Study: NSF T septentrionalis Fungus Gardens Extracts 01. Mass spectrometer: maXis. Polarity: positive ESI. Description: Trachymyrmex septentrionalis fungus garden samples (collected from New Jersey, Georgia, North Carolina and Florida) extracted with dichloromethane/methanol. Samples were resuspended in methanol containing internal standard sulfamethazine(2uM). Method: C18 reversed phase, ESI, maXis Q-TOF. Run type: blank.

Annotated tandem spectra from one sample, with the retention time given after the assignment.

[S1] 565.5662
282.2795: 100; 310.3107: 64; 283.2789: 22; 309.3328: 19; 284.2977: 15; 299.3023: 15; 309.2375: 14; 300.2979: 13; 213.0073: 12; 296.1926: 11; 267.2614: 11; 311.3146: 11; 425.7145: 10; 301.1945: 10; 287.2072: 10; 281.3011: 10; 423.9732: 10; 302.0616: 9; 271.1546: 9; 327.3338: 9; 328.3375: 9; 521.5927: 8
Composition C36H73N2O2+; not identified further. (p = 0.92). Elutes at 10.1 min.
Structure candidates for C36H72N2O2 [M+H]+, most likely first: 0.21 N-[2-(hexadecanoylamino)ethyl]octadecanamide, CCCCCCCCCCCCCCCCCC(=O)NCCNC(=O)CCCCCCCCCCCCCCC; 0.05 N-[4-(hexadecanoylamino)butyl]hexadecanamide, CCCCCCCCCCCCCCCC(=O)NCCCCNC(=O)CCCCCCCCCCCCCCC; 0.74 none of these
Peaks: 282.2795 = C18H36NO+; 310.3107 = C20H40NO+

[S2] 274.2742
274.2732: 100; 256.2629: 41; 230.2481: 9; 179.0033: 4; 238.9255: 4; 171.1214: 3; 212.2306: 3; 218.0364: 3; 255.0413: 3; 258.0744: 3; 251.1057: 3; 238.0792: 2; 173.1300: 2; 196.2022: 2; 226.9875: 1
Composition C16H36NO2+; not identified further. (p = 0.96). Elutes at 5.3 min.
Peaks: 230.2481 = C14H32NO+ loss of C2H4O; 256.2629 = C16H34NO+ loss of H2O; 274.2732 = C16H36NO2+ precursor

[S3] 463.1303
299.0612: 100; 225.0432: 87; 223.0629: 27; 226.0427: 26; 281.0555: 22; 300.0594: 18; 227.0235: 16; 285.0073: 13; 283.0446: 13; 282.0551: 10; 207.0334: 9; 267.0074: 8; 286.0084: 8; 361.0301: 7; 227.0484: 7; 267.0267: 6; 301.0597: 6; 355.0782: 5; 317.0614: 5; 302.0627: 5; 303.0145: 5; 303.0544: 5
Composition C23H22F3N2O3S+; not identified further. (p = 0.92). Elutes at 7.8 min.
Peaks: 285.0073 = C12H6F3NO2S+•; 301.0597 = C16H11F2N2S+ loss of C7H11FO3; 355.0782 = C20H16FO3S+ loss of C3H6F2N2

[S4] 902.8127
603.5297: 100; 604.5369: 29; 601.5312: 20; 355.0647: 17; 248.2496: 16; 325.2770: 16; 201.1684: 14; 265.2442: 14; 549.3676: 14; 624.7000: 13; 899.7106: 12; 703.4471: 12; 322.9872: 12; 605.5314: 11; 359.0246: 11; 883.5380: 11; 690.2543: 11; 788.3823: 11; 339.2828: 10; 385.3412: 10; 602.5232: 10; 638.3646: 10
[M+NH4]+ of TG 54:3, C57H104O6 (rule-based lipid annotation). Elutes at 9.2 min.
Peaks: 325.2770 = C23H35N+•

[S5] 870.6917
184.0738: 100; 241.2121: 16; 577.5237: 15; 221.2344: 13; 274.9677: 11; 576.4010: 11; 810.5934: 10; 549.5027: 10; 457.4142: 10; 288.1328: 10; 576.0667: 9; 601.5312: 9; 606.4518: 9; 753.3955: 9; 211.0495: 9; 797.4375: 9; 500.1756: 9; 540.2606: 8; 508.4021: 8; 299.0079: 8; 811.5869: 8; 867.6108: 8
Fragments are those of a phosphatidylcholine. Mass fits PC 42:2, C50H96NO8P, as [M+H]+. Elutes at 9.2 min.
Peaks: 184.0738 = C5H15NO4P+; 576.4010 = C30H59NO7P+; 601.5312 = C36H74O4P+
